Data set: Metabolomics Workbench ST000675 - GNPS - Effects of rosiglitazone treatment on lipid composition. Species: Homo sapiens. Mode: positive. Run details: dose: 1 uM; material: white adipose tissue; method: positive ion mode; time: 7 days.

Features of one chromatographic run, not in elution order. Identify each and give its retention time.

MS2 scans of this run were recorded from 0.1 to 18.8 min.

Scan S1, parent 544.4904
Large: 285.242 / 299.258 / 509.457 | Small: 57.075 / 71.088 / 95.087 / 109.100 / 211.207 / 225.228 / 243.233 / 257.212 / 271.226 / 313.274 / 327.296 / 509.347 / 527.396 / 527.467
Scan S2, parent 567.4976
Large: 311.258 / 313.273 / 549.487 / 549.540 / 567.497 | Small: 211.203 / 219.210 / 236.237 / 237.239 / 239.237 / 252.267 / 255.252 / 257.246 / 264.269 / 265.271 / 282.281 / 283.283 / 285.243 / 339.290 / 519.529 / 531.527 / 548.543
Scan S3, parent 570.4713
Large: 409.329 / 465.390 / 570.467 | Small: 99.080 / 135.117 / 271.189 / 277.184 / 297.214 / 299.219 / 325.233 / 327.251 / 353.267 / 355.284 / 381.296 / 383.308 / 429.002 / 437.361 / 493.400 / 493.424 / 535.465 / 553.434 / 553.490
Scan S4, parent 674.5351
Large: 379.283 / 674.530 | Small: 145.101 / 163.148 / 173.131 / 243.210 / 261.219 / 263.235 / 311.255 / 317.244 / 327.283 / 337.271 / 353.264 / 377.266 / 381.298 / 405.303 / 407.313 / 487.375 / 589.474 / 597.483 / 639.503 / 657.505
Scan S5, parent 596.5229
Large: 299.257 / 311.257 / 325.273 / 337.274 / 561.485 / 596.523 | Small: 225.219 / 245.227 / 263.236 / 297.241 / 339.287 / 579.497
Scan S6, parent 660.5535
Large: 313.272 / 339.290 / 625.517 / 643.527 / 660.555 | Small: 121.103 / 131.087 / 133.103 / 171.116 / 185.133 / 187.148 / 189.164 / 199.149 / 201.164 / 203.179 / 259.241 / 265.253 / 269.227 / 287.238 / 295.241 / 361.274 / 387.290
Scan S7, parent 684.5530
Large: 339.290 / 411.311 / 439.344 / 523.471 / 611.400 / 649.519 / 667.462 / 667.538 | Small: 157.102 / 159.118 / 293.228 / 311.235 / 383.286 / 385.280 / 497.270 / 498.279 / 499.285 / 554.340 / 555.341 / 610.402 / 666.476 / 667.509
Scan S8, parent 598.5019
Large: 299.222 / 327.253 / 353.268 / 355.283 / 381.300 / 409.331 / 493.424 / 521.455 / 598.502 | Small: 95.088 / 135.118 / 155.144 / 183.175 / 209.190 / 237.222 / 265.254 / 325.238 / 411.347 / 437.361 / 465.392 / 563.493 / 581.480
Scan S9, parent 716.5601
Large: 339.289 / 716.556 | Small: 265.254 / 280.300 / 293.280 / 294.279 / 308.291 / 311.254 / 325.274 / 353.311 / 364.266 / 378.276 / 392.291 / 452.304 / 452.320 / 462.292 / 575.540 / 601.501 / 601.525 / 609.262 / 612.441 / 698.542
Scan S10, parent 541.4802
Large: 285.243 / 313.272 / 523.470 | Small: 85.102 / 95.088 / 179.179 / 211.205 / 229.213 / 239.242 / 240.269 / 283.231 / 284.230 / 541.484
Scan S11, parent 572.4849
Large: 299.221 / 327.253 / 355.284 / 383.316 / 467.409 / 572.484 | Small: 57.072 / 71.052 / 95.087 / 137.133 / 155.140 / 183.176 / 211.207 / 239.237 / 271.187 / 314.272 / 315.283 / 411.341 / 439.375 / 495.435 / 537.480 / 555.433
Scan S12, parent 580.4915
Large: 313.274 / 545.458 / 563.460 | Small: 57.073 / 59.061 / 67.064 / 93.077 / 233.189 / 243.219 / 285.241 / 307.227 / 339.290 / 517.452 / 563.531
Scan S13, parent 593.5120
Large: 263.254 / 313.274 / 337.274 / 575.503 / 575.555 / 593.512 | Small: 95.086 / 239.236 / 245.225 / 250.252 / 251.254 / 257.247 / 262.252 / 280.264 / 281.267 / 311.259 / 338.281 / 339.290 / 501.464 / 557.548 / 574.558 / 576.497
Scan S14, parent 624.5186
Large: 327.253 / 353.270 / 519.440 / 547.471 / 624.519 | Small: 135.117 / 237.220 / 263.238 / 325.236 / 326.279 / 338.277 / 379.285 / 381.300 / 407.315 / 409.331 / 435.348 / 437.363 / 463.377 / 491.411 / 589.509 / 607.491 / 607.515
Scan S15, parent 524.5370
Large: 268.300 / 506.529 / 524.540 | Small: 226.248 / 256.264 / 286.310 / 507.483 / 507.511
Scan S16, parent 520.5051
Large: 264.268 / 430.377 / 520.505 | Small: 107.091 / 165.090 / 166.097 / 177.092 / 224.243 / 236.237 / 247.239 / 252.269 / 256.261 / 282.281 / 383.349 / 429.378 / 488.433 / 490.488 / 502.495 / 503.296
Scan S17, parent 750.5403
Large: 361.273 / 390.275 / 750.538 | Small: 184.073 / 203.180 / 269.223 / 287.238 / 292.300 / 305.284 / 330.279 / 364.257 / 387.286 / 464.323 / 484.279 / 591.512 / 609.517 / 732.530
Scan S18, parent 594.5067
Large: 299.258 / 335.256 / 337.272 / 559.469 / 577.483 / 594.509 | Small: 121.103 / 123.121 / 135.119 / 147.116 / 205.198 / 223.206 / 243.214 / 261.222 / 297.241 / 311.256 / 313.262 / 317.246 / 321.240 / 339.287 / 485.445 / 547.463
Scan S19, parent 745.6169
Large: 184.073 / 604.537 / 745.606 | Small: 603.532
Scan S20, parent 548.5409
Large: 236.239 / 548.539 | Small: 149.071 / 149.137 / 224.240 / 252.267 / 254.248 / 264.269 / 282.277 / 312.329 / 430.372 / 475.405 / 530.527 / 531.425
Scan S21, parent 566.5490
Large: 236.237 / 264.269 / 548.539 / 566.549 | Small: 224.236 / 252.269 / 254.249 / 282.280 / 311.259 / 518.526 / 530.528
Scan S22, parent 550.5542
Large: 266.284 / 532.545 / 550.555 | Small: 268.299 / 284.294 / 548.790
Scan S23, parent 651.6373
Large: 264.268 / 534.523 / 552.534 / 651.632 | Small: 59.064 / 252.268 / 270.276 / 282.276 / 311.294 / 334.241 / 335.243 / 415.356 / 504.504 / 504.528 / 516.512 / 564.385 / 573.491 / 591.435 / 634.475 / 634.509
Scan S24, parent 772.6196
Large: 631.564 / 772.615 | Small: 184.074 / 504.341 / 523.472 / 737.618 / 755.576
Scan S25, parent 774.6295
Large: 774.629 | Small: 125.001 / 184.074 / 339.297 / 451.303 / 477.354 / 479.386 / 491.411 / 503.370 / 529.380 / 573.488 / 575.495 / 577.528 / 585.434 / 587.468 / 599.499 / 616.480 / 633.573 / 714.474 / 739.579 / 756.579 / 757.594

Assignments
S1 (544.4904): [M+NH4]+ of DG 14:0_15:0, C32H62O5 (rule-based lipid annotation). Elutes at 6.91 min.
Annotated peaks: m/z 271.226 C16H31O3+; m/z 285.242 C17H33O3+; m/z 299.258 C18H35O3+; m/z 313.274 C19H37O3+; m/z 509.457 C32H61O4+; m/z 527.467 C32H63O5+
S2 (567.4976): C35H67O5+; most likely C35H66O5 as [M+H]+. No structure assigned. Likely class: Glycerolipids. (p = 0.99). Elutes at 7.34 min.
Annotated peaks: m/z 285.243 C17H33O3+; m/z 311.258 C19H35O3+; m/z 313.273 C19H37O3+; m/z 339.290 C21H39O3+; m/z 549.487 C35H65O4+; m/z 567.497 C35H67O5+ precursor
S3 (570.4713): Level 3: TG 30:1 | C33H60O6 | [M+NH4]+. Elutes at 6.71 min.
Annotated peaks: m/z 135.117 C10H15+; m/z 271.189 C15H27O4+; m/z 327.251 C19H35O4+; m/z 353.267 C21H37O4+; m/z 409.329 C25H45O4+; m/z 437.361 C27H49O4+; m/z 493.424 C31H57O4+; m/z 570.467 C33H64NO6+ precursor
S4 (674.5351): triacylglycerol; TG 38:5; C41H68O6; [M+NH4]+. Elutes at 7.31 min.
Annotated peaks: m/z 145.101 C11H13+; m/z 243.210 C18H27+; m/z 263.235 C18H31O+; m/z 377.266 C23H37O4+; m/z 379.283 C23H39O4+; m/z 381.298 C23H41O4+; m/z 405.303 C25H41O4+; m/z 407.313 C25H43O4+; m/z 639.503 C41H67O5+; m/z 657.505 C41H69O6+; m/z 674.530 C41H72NO6+ precursor
S5 (596.5229): Fragments are those of a diacylglycerol. Mass fits DG 33:2, C36H66O5, as [M+NH4]+. Elutes at 7.17 min.
Annotated peaks: m/z 297.241 C18H33O3+; m/z 299.257 C18H35O3+; m/z 311.257 C19H35O3+; m/z 325.273 C20H37O3+; m/z 337.274 C21H37O3+; m/z 339.287 C21H39O3+; m/z 561.485 C36H65O4+; m/z 579.497 C36H67O5+; m/z 596.523 C36H70NO5+ precursor
S6 (660.5535): Level 3: DG 38:5 | C41H70O5 | [M+NH4]+. Sum composition; the individual chains are not resolved. Elutes at 7.56 min.
Annotated peaks: m/z 203.179 C15H23+; m/z 269.227 C20H29+; m/z 287.238 C20H31O+; m/z 313.272 C19H37O3+; m/z 339.290 C21H39O3+; m/z 361.274 C23H37O3+; m/z 387.290 C25H39O3+; m/z 625.517 C41H69O4+; m/z 643.527 C41H71O5+; m/z 660.555 C41H74NO5+ precursor
S7 (684.5530): C43H74NO5+; most likely C43H70O5 as [M+NH4]+. No structure assigned. Likely class: Glycerolipids. Elutes at 7.49 min.
Annotated peaks: m/z 157.102 C12H13+; m/z 159.118 C12H15+; m/z 293.228 C22H29+; m/z 311.235 C22H31O+; m/z 339.290 C21H39O3+; m/z 411.311 C24H43O5+; m/z 439.344 C26H47O5+; m/z 523.471 C33H63O4+; m/z 649.519 C43H69O4+
S8 (598.5019): triacylglycerol; TG 32:1; C35H64O6; [M+NH4]+. Only the total of carbons and double bonds is known. Elutes at 7.26 min.
Annotated peaks: m/z 299.222 C17H31O4+; m/z 325.238 C19H33O4+; m/z 327.253 C19H35O4+; m/z 353.268 C21H37O4+; m/z 355.283 C21H39O4+; m/z 381.300 C23H41O4+; m/z 409.331 C25H45O4+; m/z 411.347 C25H47O4+; m/z 437.361 C27H49O4+; m/z 465.392 C29H53O4+; m/z 493.424 C31H57O4+; m/z 521.455 C33H61O4+; m/z 581.480 C35H65O6+; m/z 598.502 C35H68NO6+ precursor
S9 (716.5601): C40H79NO7P+; most likely C40H78NO7P as [M+H]+. No structure assigned. Likely class: Glycerophospholipids. (p = 0.99). Elutes at 7.32 min.
Annotated peaks: m/z 325.274 C20H37O3+; m/z 339.289 C21H39O3+; m/z 378.276 C19H41NO4P+; m/z 392.291 C20H43NO4P+; m/z 575.540 C38H71O3+; m/z 601.525 C39H69O4+; m/z 716.556 C40H79NO7P+ precursor
S10 (541.4802): C33H65O5+; most likely C33H64O5 as [M+H]+. No structure assigned. Likely class: Glycerolipids. Elutes at 7.26 min.
Annotated peaks: m/z 285.243 C17H33O3+; m/z 313.272 C19H37O3+; m/z 523.470 C33H63O4+; m/z 541.484 C33H65O5+ precursor
S11 (572.4849): Lipid: TG 30:0 (C33H62O6, [M+NH4]+). Sum composition; the individual chains are not resolved. Elutes at 7.22 min.
Annotated peaks: m/z 211.207 C14H27O+; m/z 299.221 C17H31O4+; m/z 327.253 C19H35O4+; m/z 355.284 C21H39O4+; m/z 383.316 C23H43O4+; m/z 467.409 C29H55O4+; m/z 572.484 C33H66NO6+ precursor
S12 (580.4915): Composition C35H66NO5+; not identified further. Likely class: Glycerolipids. (p = 1.00). Elutes at 6.87 min.
Annotated peaks: m/z 233.189 C16H25O+; m/z 307.227 C19H31O3+; m/z 313.274 C19H37O3+; m/z 339.290 C21H39O3+; m/z 545.458 C35H61O4+
S13 (593.5120): C37H69O5+; most likely C37H68O5 as [M+H]+. No structure assigned. Likely class: Glycerolipids. (p = 0.95). Elutes at 7.47 min.
Annotated peaks: m/z 311.259 C19H35O3+; m/z 313.274 C19H37O3+; m/z 337.274 C21H37O3+; m/z 339.290 C21H39O3+; m/z 575.503 C37H67O4+; m/z 593.512 C37H69O5+ precursor
S14 (624.5186): Level 3: TG 34:2 | C37H66O6 | [M+NH4]+. Elutes at 7.35 min.
Annotated peaks: m/z 263.238 C18H31O+; m/z 325.236 C19H33O4+; m/z 327.253 C19H35O4+; m/z 353.270 C21H37O4+; m/z 379.285 C23H39O4+; m/z 381.300 C23H41O4+; m/z 407.315 C25H43O4+; m/z 435.348 C27H47O4+; m/z 437.363 C27H49O4+; m/z 463.377 C29H51O4+; m/z 491.411 C31H55O4+; m/z 519.440 C33H59O4+; m/z 547.471 C35H63O4+; m/z 607.491 C37H67O6+; m/z 624.519 C37H70NO6+ precursor
S15 (524.5370): C34H70NO2+; most likely C34H69NO2 as [M+H]+. No structure assigned. Elutes at 7.39 min.
Candidates for C34H69NO2 [M+H]+, with the chance of each: 0.30 N-[(2S,3R)-3-hydroxyoctadecan-2-yl]hexadecanamide, CCCCCCCCCCCCCCCC(=O)NC(C)C(O)CCCCCCCCCCCCCCC; 0.70 other
Annotated peaks: m/z 256.264 C16H34NO+; m/z 268.300 C18H38N+; m/z 286.310 C18H40NO+; m/z 506.529 C34H68NO+; m/z 507.511 C34H67O2+; m/z 524.540 C34H70NO2+ precursor
S16 (520.5051): Level 3: Cer 18:1;O2/16:0 | C34H67NO3 | [M+H-H2O]+. Elutes at 6.79 min.
Annotated peaks: m/z 236.237 C16H30N+; m/z 252.269 C17H34N+; m/z 264.268 C18H34N+; m/z 282.281 C18H36NO+; m/z 502.495 C34H64NO+; m/z 520.505 C34H66NO2+ precursor
S17 (750.5403): Composition C43H77NO7P+; not identified further. Likely class: Glycerophospholipids. Elutes at 6.72 min.
Annotated peaks: m/z 184.073 C5H15NO4P+; m/z 203.180 C15H23+; m/z 292.300 C20H38N+; m/z 361.273 C23H37O3+; m/z 390.275 C20H41NO4P+; m/z 732.530 C43H75NO6P+; m/z 750.538 C43H77NO7P+ precursor
S18 (594.5067): Lipid: DG 33:3 (C36H64O5, [M+NH4]+). Only the total of carbons and double bonds is known. Elutes at 6.88 min.
Annotated peaks: m/z 261.222 C18H29O+; m/z 297.241 C18H33O3+; m/z 299.258 C18H35O3+; m/z 311.256 C19H35O3+; m/z 335.256 C21H35O3+; m/z 337.272 C21H37O3+; m/z 559.469 C36H63O4+; m/z 577.483 C36H65O5+; m/z 594.509 C36H68NO5+ precursor
S19 (745.6169): C42H86N2O6P+; most likely C42H85N2O6P as [M+H]+. No structure assigned. Likely class: Sphingolipids. (p = 0.95). Elutes at 6.75 min.
Annotated peaks: m/z 184.073 C5H15NO4P+
S20 (548.5409): Best ion formula, uncertain: C36H70NO2+. This ion alone may not settle the call. (p = 0.67). Elutes at 7.39 min.
Annotated peaks: m/z 236.239 C16H30N+; m/z 254.248 C16H32NO+; m/z 264.269 C18H34N+; m/z 530.527 C36H68NO+; m/z 548.539 C36H70NO2+ precursor
S21 (566.5490): Cer 36:1;O2, C36H71NO3, [M+H]+; ceramide by its class-specific fragments. Elutes at 7.34 min.
Annotated peaks: m/z 236.237 C16H30N+; m/z 252.269 C17H34N+; m/z 264.269 C18H34N+; m/z 282.280 C18H36NO+; m/z 530.528 C36H68NO+; m/z 548.539 C36H70NO2+; m/z 566.549 C36H72NO3+ precursor
S22 (550.5542): Composition C36H72NO2+; not identified further. (p = 1.00). Elutes at 7.47 min.
Annotated peaks: m/z 266.284 C18H36N+; m/z 284.294 C18H38NO+; m/z 532.545 C36H70NO+; m/z 550.555 C36H72NO2+ precursor
S23 (651.6373): [M+NH4]+ of Cer 41:2;O2, C41H79NO3. Elutes at 7.05 min.
Annotated peaks: m/z 264.268 C18H34N+; m/z 534.523 C35H68NO2+; m/z 552.534 C35H70NO3+
S24 (772.6196): Lipid: PC O-36:2 (C44H86NO7P, [M+H]+). Elutes at 7.45 min.
Annotated peaks: m/z 184.074 C5H15NO4P+; m/z 772.615 C44H87NO7P+ precursor
S25 (774.6295): Level 3: PC O-36:1 | C44H88NO7P | [M+H]+. Elutes at 7.54 min.
Annotated peaks: m/z 125.001 C2H6O4P+; m/z 184.074 C5H15NO4P+; m/z 479.386 C26H56O5P+
